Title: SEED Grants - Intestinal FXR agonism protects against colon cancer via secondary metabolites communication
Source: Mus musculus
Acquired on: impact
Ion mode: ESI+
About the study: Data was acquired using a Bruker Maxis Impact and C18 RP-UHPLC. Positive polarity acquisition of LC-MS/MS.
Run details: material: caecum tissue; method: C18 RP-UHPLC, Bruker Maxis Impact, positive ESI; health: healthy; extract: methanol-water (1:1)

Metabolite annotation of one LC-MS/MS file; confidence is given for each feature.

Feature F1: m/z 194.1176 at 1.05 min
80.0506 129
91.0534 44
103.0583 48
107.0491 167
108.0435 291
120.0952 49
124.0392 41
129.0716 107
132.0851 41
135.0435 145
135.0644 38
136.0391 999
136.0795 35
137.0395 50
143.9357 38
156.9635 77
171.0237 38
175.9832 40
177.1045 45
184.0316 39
Ion formula C11H16NO2+; adduct and structure open. Confidence 0.95.
Fragment ions: 136.0391: C7H6NO2+ (loss of C4H10); 135.0435: C8H7O2+ (loss of C3H9N); 124.0392: C6H6NO2+ (loss of C5H10); 108.0435: C6H6NO+ (loss of C5H10O); 107.0491: C7H7O+ (loss of C4H9NO); 91.0534: C7H7+

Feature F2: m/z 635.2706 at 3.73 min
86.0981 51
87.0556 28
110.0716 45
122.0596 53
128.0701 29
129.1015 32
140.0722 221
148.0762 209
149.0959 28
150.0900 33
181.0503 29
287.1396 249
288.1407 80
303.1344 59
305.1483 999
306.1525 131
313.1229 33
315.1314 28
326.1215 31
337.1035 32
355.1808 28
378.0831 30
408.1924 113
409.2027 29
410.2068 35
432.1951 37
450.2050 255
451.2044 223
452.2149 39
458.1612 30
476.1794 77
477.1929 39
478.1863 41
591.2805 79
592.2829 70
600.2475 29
Ion C33H39N4O9+, likely [M+H]+ of C33H38N4O9; structure open. Likely class: Tetrapyrroles and derivatives. Confidence 0.92.
Fragment ions: 591.2805: C32H39N4O7+ (loss of CO2); 478.1863: C27H28NO7+; 476.1794: C26H26N3O6+; 451.2044: C32H25N3+•; 450.2050: C30H28NO3+; 305.1483: C16H21N2O4+; 303.1344: C16H19N2O4+; 148.0762: C9H10NO+; 122.0596: C7H8NO+; 110.0716: C5H8N3+

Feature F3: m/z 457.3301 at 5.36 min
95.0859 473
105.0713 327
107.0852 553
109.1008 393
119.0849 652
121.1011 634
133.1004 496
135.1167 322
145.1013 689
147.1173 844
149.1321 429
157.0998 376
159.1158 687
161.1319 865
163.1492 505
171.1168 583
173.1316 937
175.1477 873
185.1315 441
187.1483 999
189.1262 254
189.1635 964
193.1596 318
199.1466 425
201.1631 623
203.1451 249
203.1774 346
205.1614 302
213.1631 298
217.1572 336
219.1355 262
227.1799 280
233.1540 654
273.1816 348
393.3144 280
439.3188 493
Level 3: related to the [M+H]+ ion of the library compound, C=C(C)C1CCC2(C(=O)O)CCC3(C)C(CCC4C5(C)CCC(=O)C(C)(C)C5C(O)CC43C)C12, with -CH2 (-14.0157 Da). (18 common, 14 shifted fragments) That gives C29H44O4 ([M+H]+). The formula is firmer than the structure.
Fragment ions: 439.3188: C29H43O3+ (loss of H2O); 393.3144: C28H41O+ (loss of CH2O2 + H2O); 213.1631: C16H21+; 201.1631: C15H21+; 189.1635: C14H21+; 187.1483: C14H19+; 185.1315: C14H17+; 175.1477: C13H19+; 173.1316: C13H17+; 171.1168: C13H15+; 161.1319: C12H17+; 159.1158: C12H15+; 149.1321: C11H17+; 147.1173: C11H15+; 145.1013: C11H13+; 135.1167: C10H15+; 133.1004: C10H13+; 121.1011: C9H13+; 119.0849: C9H11+; 109.1008: C8H13+; 107.0852: C8H11+; 95.0859: C7H11+
